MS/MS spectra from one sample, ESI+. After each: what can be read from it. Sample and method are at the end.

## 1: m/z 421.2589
strong (>30%): 95.0861 [C7H11+] 339.2325 [C23H31O2+ loss of CH6O4] 357.2429 [C23H33O3+ loss of CH2O2 + H2O]
medium (5-30%): 93.0705 [C7H9+] 116.0712 139.0756 [C8H11O2+] 199.1486 [C15H19+] 201.1643 [C15H21+] 245.1540 [C16H21O2+] 278.1868 293.2273 [C22H29+] 321.2217 [C23H29O+]
weak (<5%): 107.0861 121.1018 145.1013 159.1169 193.0979 303.2117 311.2375 329.2487 340.2355
Call: Likely formula C24H36O6 ([M+H]+, ion C24H37O6+). Likely class: Steroids and steroid derivatives. Retention time: 14.2 min.

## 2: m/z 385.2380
strong (>30%): 123.0808 [C8H11O+] 131.0858 [C10H11+] 161.0963 [C11H13O+] 173.0965 [C12H13O+] 213.1278 [C15H17O+] 231.1382 [C15H19O2+] 321.2218 [C23H29O+ loss of CH2O2 + H2O] 349.2164 [C24H29O2+ loss of 2 H2O] 367.2273 [C24H31O3+ loss of H2O] 385.2380 [C24H33O4+ (precursor)]
medium (5-30%): 95.0861 [C7H11+] 97.0653 [C6H9O+] 99.0446 [C5H7O2+] 101.0602 [C5H9O2+] 107.0860 [C8H11+] 109.0652 [C7H9O+] 109.1017 [C8H13+] 119.0859 [C9H11+] 121.1015 [C9H13+] 133.1013 [C10H13+] 135.0806 [C9H11O+] 137.0961 [C9H13O+] 147.1171 [C11H15+] 149.0965 [C10H13O+] 151.1124 [C10H15O+] 163.1122 [C11H15O+] 185.1329 [C14H17+] 331.2051
Call: Composition C24H33O4+; not identified further. Likely class: Steroids and steroid derivatives. Retention time: 14.2 min.
Structure candidates for C24H32O4 [M+H]+, most likely first: CC(CCC(=O)O)C1CCC2C3C=CC4=CC(=O)CCC4(C)C3CC(=O)C12C: 0.24; other: 0.76

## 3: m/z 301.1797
strong (>30%): 165.0913 [C10H13O2+]
medium (5-30%): 81.0706 [C6H9+] 89.0604 93.0706 [C7H9+] 95.0861 [C7H11+] 97.0654 [C6H9O+] 107.0861 [C8H11+] 109.1017 [C8H13+] 121.1019 [C9H13+] 125.0964 [C8H13O+] 137.0964 [C9H13O+] 149.0963 [C10H13O+] 177.0912 [C11H13O2+] 189.0917 [C12H13O2+] 203.1069 [C13H15O2+ loss of C6H10O] 255.1142 283.1700 [C19H23O2+ loss of H2O] 301.1808 [C19H25O3+ (precursor)]
weak (<5%): 111.0809 [C7H11O+] 123.0810 133.0860 145.1013 199.1123
Call: Composition C19H25O3+; not identified further. Retention time: 14.2 min.

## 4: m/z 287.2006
strong (>30%): 69.0706 [C5H9+] 83.0862 [C6H11+] 95.0860 [C7H11+] 97.0652 [C6H9O+] 107.0859 [C8H11+] 109.1016 [C8H13+] 111.1172 [C8H15+] 135.0806 [C9H11O+] 135.1170 [C10H15+] 149.1324 [C11H17+] 287.2008 [C19H27O2+ (precursor)]
medium (5-30%): 55.0550 [C4H7+] 67.0549 [C5H7+] 81.0705 [C6H9+] 93.0703 [C7H9+] 99.0809 [C6H11O+] 115.0755 [C6H11O2+] 119.0855 [C9H11+] 121.1015 [C9H13+] 123.1170 [C9H15+] 133.1011 [C10H13+] 153.0908 [C9H13O2+] 175.1479 [C13H19+] 191.1803 [C14H23+ loss of C5H4O2] 205.1227 [C13H17O2+ loss of C6H10] 205.1953 [C15H25+ loss of C4H2O2] 241.1947 251.2010
Call: Composition C19H27O2+; not identified further. Retention time: 14.2 min.

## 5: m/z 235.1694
strong (>30%): 179.0706 217.1590 [C15H21O+ loss of H2O] 235.1693 [C15H23O2+ (precursor)]
medium (5-30%): 57.0708 [C4H9+] 81.0706 [C6H9+] 93.0706 [C7H9+] 95.0861 [C7H11+] 101.0601 [C5H9O2+] 105.0704 [C8H9+] 107.0859 [C8H11+] 109.1017 [C8H13+] 119.0859 [C9H11+] 121.1013 [C9H13+] 123.0806 [C8H11O+] 133.1018 [C10H13+] 135.1171 [C10H15+] 147.1169 [C11H15+ loss of C4H8O2] 161.1328 [C12H17+ loss of C3H6O2] 175.1483 [C13H19+ loss of C2H4O2] 177.1645 [C13H21+ loss of C2H2O2] 179.1063 189.1276 [C13H17O+ loss of C2H6O] 189.1639 [C14H21+ loss of CH2O2] 217.1232 217.1937
weak (<5%): 67.0551 [C5H7+] 173.1330 [C13H17+ loss of C2H6O2] 207.1381 [C13H19O2+ loss of C2H4]
Call: Composition C15H23O2+; not identified further. Retention time: 14.2 min.

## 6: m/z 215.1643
strong (>30%): 81.0705 [C6H9+] 85.0654 [C5H9O+] 95.0861 [C7H11+] 109.1016 [C8H13+] 123.0808 151.1483
medium (5-30%): 57.0708 [C4H9+] 67.0551 [C5H7+] 69.0708 [C5H9+] 71.0499 [C4H7O+] 83.0861 [C6H11+] 97.0655 [C6H9O+] 99.0446 [C5H7O2+] 101.0604 [C5H9O2+] 113.0600 119.0861 [C9H11+ loss of C3H12O3] 121.0285 121.1016 [C9H13+ loss of C3H10O3] 127.1118 137.0962 [C9H13O+ loss of C3H10O2] 137.1327 [C10H17+ loss of C2H6O3] 139.1118 161.1326 [C12H17+ loss of 3 H2O] 169.1586 179.1432 [C12H19O+ loss of 2 H2O] 180.0685 197.1542 215.1646 [C12H23O3+ (precursor)]
Call: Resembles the [M+H]+ spectrum of 3-Hydroxydecanoic acid (CCCCCCCC(O)CC(=O)O, m/z 189.1485); the precursor differs by +C2H2. (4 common, 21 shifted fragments) So [M+H]+ of C12H22O3. Treat the relationship as a lead only. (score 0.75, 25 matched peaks). Retention time: 14.3 min.

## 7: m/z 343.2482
strong (>30%): 67.0549 [C5H7+] 69.0707 [C5H9+] 71.0499 [C4H7O+] 81.0706 [C6H9+] 83.0863 [C6H11+] 95.0164 95.0861 [C7H11+] 97.0654 [C6H9O+] 107.0860 [C8H11+] 109.0649 [C7H9O+] 109.1017 [C8H13+] 111.0809 [C7H11O+] 113.0600 [C6H9O2+] 115.0758 [C6H11O2+] 119.0861 [C9H11+] 121.1016 [C9H13+] 123.0807 [C8H11O+] 123.1171 [C9H15+] 133.1014 [C10H13+] 135.1170 [C10H15+] 137.0963 [C9H13O+]
medium (5-30%): 55.0552 [C4H7+] 93.0704 [C7H9+] 97.1019 [C7H13+] 99.0448 [C5H7O2+] 99.0810 [C6H11O+] 125.0965 [C8H13O+] 147.1172 [C11H15+]
Call: Composition C19H35O5+; not identified further. Retention time: 14.3 min.

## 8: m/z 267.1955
strong (>30%): 67.0551 [C5H7+] 69.0707 [C5H9+] 81.0706 [C6H9+] 83.0861 [C6H11+] 93.0705 [C7H9+] 95.0862 [C7H11+] 97.0653 [C6H9O+] 97.1015 [C7H13+] 107.0860 [C8H11+] 109.0653 [C7H9O+] 109.1017 [C8H13+] 111.0807 [C7H11O+] 113.0601 [C6H9O2+] 121.1015 [C9H13+] 123.0809 [C8H11O+] 133.1015 [C10H13+] 135.1172 [C10H15+] 193.0866 249.1488 249.1842 267.1978 [C16H27O3+ (precursor)]
medium (5-30%): 71.0500 85.0654 [C5H9O+] 98.9847 119.0861 [C9H11+] 123.1170 [C9H15+] 139.0757 [C8H11O2+] 189.1645 [C14H21+ loss of C2H6O3]
Call: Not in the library, but it fragments like Walleminone (C=C1CC(O)C(O)C(C)C(=O)CC2C1CC2(C)C) offset by +14.0157 = +CH2. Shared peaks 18, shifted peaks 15. Likely C16H26O3, observed as [M+H]+. The scaffold is a hypothesis. Retention time: 14.3 min.

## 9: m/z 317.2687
strong (>30%): 69.0707 81.0706 [C6H9+] 83.0862 [C6H11+] 95.0861 [C7H11+] 97.1018 [C7H13+] 109.1017 [C8H13+] 111.1173 [C8H15+] 121.1016 [C9H13+] 149.1328 [C11H17+] 245.2267 [C18H29+ loss of H8O4] 263.2374 [C18H31O+ loss of 3 H2O]
medium (5-30%): 55.0552 57.0708 67.0551 107.0860 [C8H11+] 119.0859 [C9H11+] 123.1172 [C9H15+] 125.1328 [C9H17+] 133.1015 [C10H13+] 135.1171 [C10H15+] 147.1170 [C11H15+] 151.1122 [C10H15O+] 161.1328 [C12H17+] 163.1484 [C12H19+] 165.1276 [C11H17O+] 175.1484 189.1642 281.2489 [C18H33O2+ loss of 2 H2O]
Call: Level 3: related to the [M+H]+ ion of 8-hydroxy-8-(3-octyloxiran-2-yl)octanoic acid, CCCCCCCCC1OC1C(O)CCCCCCC(=O)O, with +H2 (+2.0157 Da). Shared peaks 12, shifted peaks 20. So [M+H]+ of C18H36O4. The link is tentative. Retention time: 14.3 min.

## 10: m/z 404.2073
strong (>30%): 105.0703 [C8H9+] 121.0651 [C8H9O+]
medium (5-30%): 69.0343 [C4H5O+] 93.0705 [C7H9+] 129.0549 [C6H9O3+] 147.0654 [C6H11O4+]
weak (<5%): 83.0499 111.0445 [C6H7O2+]
Call: Likely formula C22H26O6 ([M+NH4]+, ion C22H30NO6+). Retention time: 14.4 min.
Structure candidates for C22H26O6 [M+NH4]+, most likely first: Cc1ccc(C2OC3COC(c4ccc(C)cc4)OC3C(C(O)CO)O2)cc1: 0.47; Cc1ccc(C2OCC(C(O)C(O)C3COC(c4ccc(C)cc4)O3)O2)cc1: 0.09; Cc1ccccc1C1OC2COC(c3ccccc3C)OC2C(C(O)CO)O1: 0.04; Cc1ccc(C2OCC(C3OC(c4ccc(C)cc4)OC3C(O)CO)O2)cc1: 0.03; other: 0.37

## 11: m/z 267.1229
strong (>30%): 69.0343 [C4H5O+] 121.0652 [C8H9O+]
medium (5-30%): 57.0344 [C3H5O+] 61.0293 [C2H5O2+] 67.0551 [C5H7+] 81.0342 [C5H5O+] 81.0706 [C6H9+] 83.0498 [C5H7O+] 83.0860 [C6H11+] 85.0292 [C4H5O2+] 91.0394 [C3H7O3+] 93.0705 [C7H9+] 95.0861 [C7H11+] 99.0447 [C5H7O2+] 105.0704 [C8H9+] 107.0861 [C8H11+] 109.0653 [C7H9O+] 109.1016 [C8H13+] 111.0445 [C6H7O2+] 121.1014 [C9H13+] 123.0809 [C8H11O+] 129.0550 [C6H9O3+] 133.1011 [C10H13+] 147.0654 [C6H11O4+] 207.1021 [C12H15O3+ loss of C2H4O2] 249.1484 249.1853
weak (<5%): 97.1018 [C7H13+]
Call: Composition C14H19O5+; not identified further. Retention time: 14.4 min.
Structure candidates for C14H20O6 [M+H-H2O]+, most likely first: Cc1ccc(C2OC(CO)C(O)C(C(O)CO)O2)cc1: 0.06; Cc1ccc(C2OCC(O)C(C(O)C(O)CO)O2)cc1: 0.06; other: 0.88

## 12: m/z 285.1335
strong (>30%): 69.0343 [C4H5O+] 83.0499 [C5H7O+] 85.0291 [C4H5O2+] 111.0446 [C6H7O2+] 121.0652 [C8H9O+] 129.0549 [C6H9O3+]
medium (5-30%): 55.0552 [C4H7+] 57.0344 [C3H5O+] 57.0708 [C4H9+] 61.0293 [C2H5O2+] 69.0708 [C5H9+] 71.0499 [C4H7O+] 71.0863 [C5H11+] 81.0706 [C6H9+] 87.0448 [C4H7O2+] 93.0704 [C7H9+] 95.0861 [C7H11+] 97.0655 [C6H9O+] 99.0446 [C5H7O2+] 101.0603 [C5H9O2+] 103.0395 [C4H7O3+] 105.0707 [C8H9+] 109.1017 [C8H13+] 111.0809 [C7H11O+] 113.0599 [C6H9O2+] 121.1015 [C9H13+] 123.0810 [C8H11O+] 147.0654 [C6H11O4+]
Call: Composition C14H21O6+; not identified further. Retention time: 14.4 min.

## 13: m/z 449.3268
strong (>30%): 253.1952 271.2061 [C19H27O+] 395.2953 [C27H39O2+ loss of 3 H2O]
medium (5-30%): 81.0706 95.0861 [C7H11+] 97.1017 105.0706 [C8H9+] 107.0860 [C8H11+] 109.1016 [C8H13+] 119.0857 [C9H11+] 121.1017 [C9H13+] 133.1013 [C10H13+] 135.1171 [C10H15+] 145.1020 [C11H13+] 147.1170 [C11H15+] 157.1014 [C12H13+] 159.1173 [C12H15+] 171.1172 [C13H15+] 197.1331 [C15H17+] 201.1642 [C15H21+] 211.1486 [C16H19+] 215.1801 [C16H23+] 225.1645 [C17H21+] 255.2114 [C19H27+] 287.2013 [C19H27O2+] 313.2165 377.2844 [C27H37O+ loss of H8O4] 413.3069 [C27H41O3+ loss of 2 H2O]
Call: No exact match. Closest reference: a known compound, CC(CCC(O)CCO)C1CCC2C3C(O)CC4CC(O)CCC4(C)C3CC(O)C12C ([M+H-H2O]+ 421.3312), shifted by +27.9949 (+CO). (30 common, 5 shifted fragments) That gives C27H45O5+. The link is tentative. Retention time: 14.5 min.

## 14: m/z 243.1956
strong (>30%): 67.0551 [C5H7+] 69.0707 [C5H9+] 81.0706 [C6H9+] 83.0862 [C6H11+] 95.0861 [C7H11+] 97.1017 [C7H13+] 107.0860 [C8H11+] 109.1017 [C8H13+] 119.0859 [C9H11+] 121.1016 [C9H13+] 123.1172 [C9H15+] 133.1014 [C10H13+] 147.1172 [C11H15+ loss of C3H12O3] 189.1642 [C14H21+ loss of 3 H2O]
medium (5-30%): 55.0551 [C4H7+] 57.0708 [C4H9+] 71.0499 85.0655 [C5H9O+] 93.0705 [C7H9+] 97.0654 [C6H9O+] 99.0809 [C6H11O+] 111.0808 [C7H11O+] 123.0807 [C8H11O+] 125.0965 [C8H13O+] 127.1119 137.0965 161.1325 207.1747 [C14H23O+ loss of 2 H2O]
Call: Level 3: related to the [M+H]+ ion of 16-hydroxypalmitic acid, O=C(O)CCCCCCCCCCCCCCCO, with -C2H6 (-30.0470 Da). (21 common, 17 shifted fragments) So [M+H]+ of C14H26O3. Treat the relationship as a lead only. Retention time: 14.5 min.

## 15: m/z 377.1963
strong (>30%): 121.0651 [C8H9O+] 295.1698 [C20H23O2+ loss of CH6O4] 341.1755 [C21H25O4+ loss of 2 H2O] 377.1928
medium (5-30%): 81.0708 [C6H9+] 93.0705 [C7H9+] 95.0862 [C7H11+] 97.0653 [C6H9O+] 105.0703 [C8H9+] 107.0859 [C8H11+] 109.0650 [C7H9O+] 119.0857 [C9H11+] 123.0808 [C8H11O+] 133.1015 [C10H13+] 135.0806 [C9H11O+] 135.1173 [C10H15+] 145.1014 [C11H13+] 147.0807 [C10H11O+] 147.1171 [C11H15+] 161.0968 [C11H13O+] 173.0963 [C12H13O+] 227.1439 [C16H19O+] 267.1743 [C19H23O+] 277.1606 [C20H21O+] 315.1608 [C19H23O4+ loss of C2H6O2] 323.1643 [C21H23O3+ loss of 3 H2O] 358.2812 359.1851 [C21H27O5+ loss of H2O]
Call: Likely formula C21H28O6 ([M+H]+, ion C21H29O6+). Likely class: Steroids and steroid derivatives. Retention time: 14.5 min.
Structure candidates for C21H28O6 [M+H]+, most likely first: CC12CCC(=O)C=C1CCC1C2C(O)CC2(C)C1CCC2(O)C(=O)C(=O)O (in silico): 0.06; CC12CC(C=O)C(=O)C=C1CCC1C2C(O)CC2(C)C1CCC2(O)C(=O)O: 0.05; other: 0.89

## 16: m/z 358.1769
strong (>30%): 193.0976 [C10H13N2O2+] 312.1711 [C18H22N3O2+ loss of CH2O2] 358.1766 [C19H24N3O4+ (precursor)]
medium (5-30%): 81.0706 [C6H9+] 93.0704 [C7H9+] 95.0861 [C7H11+] 107.0860 [C8H11+] 109.1017 [C8H13+] 121.1014 [C9H13+] 130.0502 [C5H8NO3+] 133.1018 [C10H13+] 135.1172 [C10H15+] 147.1171 [C11H15+] 149.1327 [C11H17+] 151.0508 [C7H7N2O2+] 161.1326 [C12H17+] 165.1027 [C9H13N2O+] 175.1481 [C13H19+] 178.0617 [C8H8N3O2+] 189.1643 [C14H21+] 201.1641 [C15H21+] 211.1081 [C10H15N2O3+] 215.1798 [C16H23+] 221.1164 [C11H15N3O2+•] 275.2013
weak (<5%): 83.0862 [C6H11+] 119.0861 [C9H11+] 340.1656 [C19H22N3O3+ loss of H2O]
Call: Likely formula C19H23N3O4 ([M+H]+, ion C19H24N3O4+). Likely class: Carboxylic acids and derivatives. Retention time: 14.5 min.

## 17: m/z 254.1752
strong (>30%): 191.1434 [C13H19O+ loss of CH5NO2] 219.1383 [C14H19O2+ loss of H2O + NH3] 237.1488 [C14H21O3+ loss of NH3]
medium (5-30%): 57.0707 [C4H9+] 81.0705 [C6H9+] 95.0861 [C7H11+] 109.0652 [C7H9O+] 109.1019 [C8H13+] 121.1015 [C9H13+] 123.0810 [C8H11O+] 137.0963 [C9H13O+] 193.1592 [C13H21O+ loss of CH3NO2] 194.1263 195.1387 [C12H19O2+ loss of C2H5NO]
weak (<5%): 67.0550 [C5H7+] 69.0707 [C5H9+] 83.0863 [C6H11+] 97.0655 97.1017 [C7H13+] 107.0862 [C8H11+] 111.0807 [C7H11O+] 119.0857 [C9H11+] 133.1013 [C10H13+] 135.1170 [C10H15+] 163.0756 177.1278 [C12H17O+ loss of C2H7NO2] 179.1070 [C11H15O2+ loss of C3H9NO] 201.1277 [C14H17O+ loss of 2 H2O + NH3]
Call: Likely formula C14H20O3 ([M+NH4]+, ion C14H24NO3+). Retention time: 14.5 min.

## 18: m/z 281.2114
strong (>30%): 57.0708 [C4H9+] 69.0707 [C5H9+] 81.0706 [C6H9+] 83.0863 [C6H11+] 93.0704 [C7H9+] 95.0861 [C7H11+] 99.0445 [C5H7O2+] 107.0861 [C8H11+] 109.1017 [C8H13+] 121.1016 [C9H13+] 123.0809 [C8H11O+] 123.1172 [C9H15+] 135.1171 [C10H15+] 227.1434 245.1538 263.1650
medium (5-30%): 67.0550 [C5H7+] 71.0500 [C4H7O+] 71.0864 [C5H11+] 85.0655 [C5H9O+] 97.0656 [C6H9O+] 97.1019 [C7H13+] 99.0810 [C6H11O+] 119.0861 [C9H11+] 125.0963 [C8H13O+] 133.1017 [C10H13+] 147.1170 [C11H15+] 177.1644 [C13H21+]
Call: Composition C17H29O3+; not identified further. Retention time: 14.6 min.

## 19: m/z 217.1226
strong (>30%): 111.0446 [C6H7O2+] 155.0705 173.0813 217.1238 [C14H17O2+ (precursor)]
medium (5-30%): 69.0707 [C5H9+] 83.0499 [C5H7O+] 89.0605 101.0604 [C5H9O2+] 111.1173 129.0550 157.1015 [C12H13+ loss of C2H4O2] 171.1172 [C13H15+ loss of CH2O2] 173.1327 [C13H17+ loss of CO2] 175.1123 [C12H15O+ loss of C2H2O] 189.1278 [C13H17O+ loss of CO] 199.0965 199.1126 [C14H15O+ loss of H2O]
weak (<5%): 55.0552 [C4H7+] 83.0863 131.0859 [C10H11+ loss of C4H6O2]
Call: Composition C14H17O2+; not identified further. Retention time: 14.7 min.

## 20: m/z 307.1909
strong (>30%): 151.0756 [C9H11O2+]
medium (5-30%): 163.0757 [C10H11O2+] 191.1071 [C12H15O2+]
weak (<5%): 85.0655 95.0861 [C7H11+] 109.1017 [C8H13+] 131.0858 [C10H11+] 149.0964 152.0792 271.1696 289.1804 [C18H25O3+ loss of H2O] 307.1887 [C18H27O4+ (precursor)]
Call: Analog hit: 5'-Carboxy-alpha-chromanol | Cc1c(C)c2c(c(C)c1O)CCC(C)(CCCC(C)C(=O)O)O2 | [M+H]+ | delta -14.0157 | -CH2. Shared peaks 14, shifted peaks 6. Likely C18H26O4, observed as [M+H]+. The formula is firmer than the structure. Retention time: 14.7 min.

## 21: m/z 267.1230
strong (>30%): 107.0496 [C7H7O+]
medium (5-30%): 67.0551 [C5H7+] 69.0708 [C5H9+] 71.0500 [C4H7O+] 81.0705 [C6H9+] 83.0499 [C5H7O+] 83.0860 [C6H11+] 95.0861 [C7H11+] 101.0602 [C5H9O2+] 107.0863 [C8H11+] 109.0656 [C7H9O+] 109.1016 [C8H13+] 121.1017 [C9H13+] 123.0809 [C8H11O+] 159.0810 [C11H11O+] 169.0860 [C9H13O3+ loss of C5H6O2] 249.1854 267.1232 [C14H19O5+ (precursor)]
weak (<5%): 85.0291 93.0705 119.0858 121.0654 [C8H9O+] 123.1171 133.1013 [C10H13+] 147.1170 149.0596 149.1328 161.0817 [C7H13O4+]
Call: Composition C14H19O5+; not identified further. Retention time: 14.7 min.

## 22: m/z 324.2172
strong (>30%): 151.0756 [C9H11O2+]
medium (5-30%): 121.1017 [C9H13+] 123.0808 [C8H11O+] 163.0757 [C10H11O2+] 163.1122 [C11H15O+] 169.0864 [C9H13O3+] 191.1070 [C12H15O2+] 271.1694 [C18H23O2+ loss of 2 H2O + NH3] 278.1870 289.1805 [C18H25O3+ loss of H2O + NH3]
weak (<5%): 109.0652 139.1119 [C9H15O+] 151.1106 177.0907 227.1275 267.1598 [C15H23O4+ loss of C3H7N]
Call: Likely formula C18H26O4 ([M+NH4]+, ion C18H30NO4+). Retention time: 14.8 min.
Structure candidates for C18H26O4 [M+NH4]+, most likely first: 5'-Carboxy-gamma-chromanol, Cc1c(O)cc2c(c1C)OC(C)(CCCC(C)C(=O)O)CC2: 0.49; other: 0.51

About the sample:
Sample origin: Mus musculus
Acquired on: Q-Exactive
Study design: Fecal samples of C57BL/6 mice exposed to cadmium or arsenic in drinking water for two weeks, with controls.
Method: nanoLC Q-Exactive positive DDA
Time: 2 weeks exposure
Material: feces
Strain: C57BL/6
Medium: drinking water
Title: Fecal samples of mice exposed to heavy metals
